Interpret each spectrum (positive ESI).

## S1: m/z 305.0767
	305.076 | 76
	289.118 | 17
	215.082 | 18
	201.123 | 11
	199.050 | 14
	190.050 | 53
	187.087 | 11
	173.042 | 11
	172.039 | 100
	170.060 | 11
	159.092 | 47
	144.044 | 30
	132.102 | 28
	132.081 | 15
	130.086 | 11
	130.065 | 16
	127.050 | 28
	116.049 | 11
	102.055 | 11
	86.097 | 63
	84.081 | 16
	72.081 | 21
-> Ion C14H13N2O6+, likely [M+H]+ of C14H12N2O6; structure open. Estimated probability 0.96. Eluted at 0.7 min.
Peak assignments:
- 102.055 = C4H8NO2+
- 116.049 = C8H6N+
- 127.050 = C5H7N2O2+
- 130.065 = C9H8N+
- 132.081 = C9H10N+
- 144.044 = C9H6NO+
- 159.092 = C10H11N2+
- 170.060 = C11H8NO+
- 172.039 = C10H6NO2+
- 187.087 = C11H11N2O+
- 190.050 = C10H8NO3+
- 199.050 = C11H7N2O2+
- 215.082 = C12H11N2O2+ (loss of C2H2O4)
- 305.076 = C14H13N2O6+ (precursor)
Candidates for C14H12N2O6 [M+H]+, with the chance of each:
- 6% N#CC(=Cc1ccc(O)cc1)C(=O)NC(CC(=O)O)C(=O)O (in silico)
- 5% 2-(2-oxo-1,2-dihydroquinoline-4-carboxamido)succinic acid, O=C(O)CC(NC(=O)c1cc(O)nc2ccccc12)C(=O)O
- 89% other

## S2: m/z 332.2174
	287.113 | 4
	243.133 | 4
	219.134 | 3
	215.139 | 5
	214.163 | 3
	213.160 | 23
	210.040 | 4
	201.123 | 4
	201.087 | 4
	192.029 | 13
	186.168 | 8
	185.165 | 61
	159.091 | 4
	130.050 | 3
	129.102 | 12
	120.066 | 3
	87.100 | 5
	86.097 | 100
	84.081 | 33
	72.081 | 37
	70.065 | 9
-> Ion C15H30N3O5+, likely [M+H]+ of C15H29N3O5; structure open. Estimated probability 0.97. Eluted at 0.7 min.
Peak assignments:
- 70.065 = C4H8N+
- 72.081 = C4H10N+
- 84.081 = C5H10N+
- 86.097 = C5H12N+
- 129.102 = C6H13N2O+
- 185.165 = C10H21N2O+
- 201.087 = C8H13N2O4+
- 213.160 = C11H21N2O2+
- 215.139 = C10H19N2O3+
Candidates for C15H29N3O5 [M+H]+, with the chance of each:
- 9% Leu-Val-Thr, CC(C)CC(N)C(=O)NC(C(=O)NC(C(=O)O)C(C)O)C(C)C
- 3% Ile-Val-Thr, CCC(C)C(N)C(=O)NC(C(=O)NC(C(=O)O)C(C)O)C(C)C
- 88% other

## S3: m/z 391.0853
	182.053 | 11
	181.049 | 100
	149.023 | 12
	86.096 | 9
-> Ion C15H19O12+, likely [M+H]+ of C15H18O12; structure open. Estimated probability 0.90. Eluted at 0.7 min.
Peak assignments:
- 149.023 = C8H5O3+
- 181.049 = C9H9O4+
Candidates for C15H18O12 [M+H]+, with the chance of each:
- 16% COc1cc(C(=O)OC(C(=O)O)C(O)C(O)C(O)C(=O)O)cc(OC)c1O (in silico)
- 4% COc1cc(C(=O)O)cc(OC)c1OC(=O)C(O)C(O)C(O)C(O)C(=O)O (in silico)
- 3% COC(=O)C(O)C(O)C(O)C(OC(=O)c1c(C)cc(O)c(O)c1O)C(=O)O
- 77% other

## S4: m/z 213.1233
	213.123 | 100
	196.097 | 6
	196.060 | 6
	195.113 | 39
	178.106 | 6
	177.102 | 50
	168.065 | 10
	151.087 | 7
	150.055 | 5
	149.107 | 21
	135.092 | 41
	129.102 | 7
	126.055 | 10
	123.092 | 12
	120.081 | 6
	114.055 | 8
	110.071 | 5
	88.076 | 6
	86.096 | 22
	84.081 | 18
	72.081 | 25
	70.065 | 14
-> Ion C10H17N2O3+, likely [M+H]+ of C10H16N2O3; structure open. Estimated probability 0.94. Eluted at 0.7 min.
Peak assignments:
- 70.065 = C4H8N+
- 72.081 = C4H10N+
- 84.081 = C5H10N+
- 86.096 = C5H12N+
- 88.076 = C4H10NO+
- 114.055 = C5H8NO2+ (loss of C5H9NO)
- 120.081 = C8H10N+ (loss of C2H7NO3)
- 123.092 = C7H11N2+ (loss of C3H6O3)
- 126.055 = C6H8NO2+ (loss of C4H9NO)
- 129.102 = C6H13N2O+ (loss of C4H4O2)
- 135.092 = C8H11N2+ (loss of C2H6O3)
- 149.107 = C9H13N2+ (loss of CH2O2 + H2O)
- 150.055 = C8H8NO2+ (loss of C2H9NO)
- 151.087 = C8H11N2O+ (loss of C2H6O2)
- 168.065 = C8H10NO3+ (loss of C2H7N)
- 177.102 = C10H13N2O+ (loss of 2 H2O)
- 195.113 = C10H15N2O2+ (loss of H2O)
- 196.097 = C10H14NO3+ (loss of NH3)
- 213.123 = C10H17N2O3+ (precursor)

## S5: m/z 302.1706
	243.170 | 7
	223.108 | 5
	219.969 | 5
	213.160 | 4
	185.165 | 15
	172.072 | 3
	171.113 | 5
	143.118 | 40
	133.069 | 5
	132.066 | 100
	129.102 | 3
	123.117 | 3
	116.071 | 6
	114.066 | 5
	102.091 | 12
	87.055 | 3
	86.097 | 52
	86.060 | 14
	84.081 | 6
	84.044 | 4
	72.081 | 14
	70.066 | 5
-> Ion C13H24N3O5+, likely [M+H]+ of C13H23N3O5; structure open. Class: Carboxylic acids and derivatives. Estimated probability 0.96. Eluted at 0.8 min.
Peak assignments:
- 70.066 = C4H8N+
- 72.081 = C4H10N+
- 84.081 = C5H10N+
- 86.060 = C4H8NO+
- 86.097 = C5H12N+
- 102.091 = C5H12NO+
- 114.066 = C4H8N3O+
- 116.071 = C5H10NO2+
- 132.066 = C5H10NO3+
- 143.118 = C7H15N2O+
- 171.113 = C8H15N2O2+
- 185.165 = C10H21N2O+
- 213.160 = C11H21N2O2+ (loss of C2H3NO3)
- 223.108 = C11H15N2O3+ (loss of C2H9NO2)
- 243.170 = C12H23N2O3+ (loss of CHNO2)
Candidates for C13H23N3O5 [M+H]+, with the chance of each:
- 15% CCC(C)C(NC(=O)CN)C(=O)N1CC(O)CC1C(=O)O (in silico)
- 13% CC(C)CC(NC(=O)CN)C(=O)N1CC(O)CC1C(=O)O
- 72% other

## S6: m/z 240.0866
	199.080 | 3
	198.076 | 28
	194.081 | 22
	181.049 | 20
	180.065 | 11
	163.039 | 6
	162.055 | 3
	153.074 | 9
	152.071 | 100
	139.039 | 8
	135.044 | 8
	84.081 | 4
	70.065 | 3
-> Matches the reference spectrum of N-Acetyl-3-hydroxy-L-tyrosine. Formula C11H13NO5, ion [M+H]+, structure CC(=O)NC(Cc1ccc(O)c(O)c1)C(=O)O. Eluted at 0.8 min.
Peak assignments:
- 70.065 = C4H8N+
- 84.081 = C5H10N+
- 135.044 = C8H7O2+
- 139.039 = C7H7O3+
- 152.071 = C8H10NO2+ (loss of C3H4O3)
- 162.055 = C9H8NO2+ (loss of C2H6O3)
- 163.039 = C9H7O3+ (loss of C2H7NO2)
- 180.065 = C9H10NO3+ (loss of C2H4O2)
- 181.049 = C9H9O4+ (*C(Cc1ccc(O)c(O)c1)C(=O)O)
- 194.081 = C10H12NO3+ (loss of CH2O2)
- 198.076 = C9H12NO4+ (loss of C2H2O)

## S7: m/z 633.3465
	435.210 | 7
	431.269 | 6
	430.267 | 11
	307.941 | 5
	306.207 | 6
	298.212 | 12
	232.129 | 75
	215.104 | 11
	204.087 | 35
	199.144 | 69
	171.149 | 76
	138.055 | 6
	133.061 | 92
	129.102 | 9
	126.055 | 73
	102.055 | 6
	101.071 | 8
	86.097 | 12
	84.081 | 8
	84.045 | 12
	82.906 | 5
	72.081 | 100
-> Ion C27H49N6O11+, likely [M+H]+ of C27H48N6O11; structure open. Estimated probability 0.99. Eluted at 0.8 min.
Peak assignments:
- 72.081 = C4H10N+
- 84.045 = C4H6NO+
- 84.081 = C5H10N+
- 86.097 = C5H12N+
- 101.071 = C4H9N2O+
- 102.055 = C4H8NO2+
- 126.055 = C6H8NO2+
- 129.102 = C6H13N2O+
- 133.061 = C4H9N2O3+
- 138.055 = C7H8NO2+
- 171.149 = C9H19N2O+
- 199.144 = C10H19N2O2+
- 204.087 = C8H14NO5+
- 232.129 = C9H18N3O4+
- 298.212 = C15H28N3O3+
- 306.207 = C18H28NO3+
- 431.269 = C16H39N4O9+
- 435.210 = C17H31N4O9+
Candidates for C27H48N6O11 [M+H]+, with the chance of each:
- 19% CC(=O)NC1C(NC(=O)CC(NC(=O)C(NC(=O)C(NC(=O)C(N)C(C)C)C(C)C)C(C)C)C(=O)O)OC(CO)C(O)C1O (in silico)
- 81% other

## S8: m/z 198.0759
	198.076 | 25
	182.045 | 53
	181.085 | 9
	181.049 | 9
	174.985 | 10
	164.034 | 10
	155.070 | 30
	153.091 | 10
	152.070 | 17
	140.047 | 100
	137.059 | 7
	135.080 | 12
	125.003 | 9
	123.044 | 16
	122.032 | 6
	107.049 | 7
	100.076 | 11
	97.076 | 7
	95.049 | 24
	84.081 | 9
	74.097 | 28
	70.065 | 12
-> The ion is C9H12NO4+. Estimated probability 1.00. Eluted at 0.8 min.
Peak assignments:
- 70.065 = C4H8N+
- 84.081 = C5H10N+
- 95.049 = C6H7O+
- 100.076 = C5H10NO+ (loss of C4H2O3)
- 107.049 = C7H7O+ (loss of C2H5NO3)
- 123.044 = C7H7O2+ (loss of C2H5NO2)
- 137.059 = C8H9O2+ (loss of CH3NO2)
- 140.047 = C7H8O3+•
- 152.070 = C8H10NO2+ (loss of CH2O2)
- 155.070 = C8H11O3+ (loss of HNCO)
- 164.034 = C8H6NO3+ (loss of CH6O)
- 181.049 = C9H9O4+ (loss of NH3)
- 182.045 = C8H8NO4+ (loss of CH4)
- 198.076 = C9H12NO4+ (precursor)

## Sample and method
Source: Mus musculus
Instrument: Q Exactive
Study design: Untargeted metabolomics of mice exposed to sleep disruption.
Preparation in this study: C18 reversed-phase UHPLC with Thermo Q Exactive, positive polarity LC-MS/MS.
Strain: C57BL/6N
Treatment: sleep disruption (group not specified)
Method: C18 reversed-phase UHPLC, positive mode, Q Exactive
Study: ONR MouseStudy
Keywords: Sleep disruption
Accession: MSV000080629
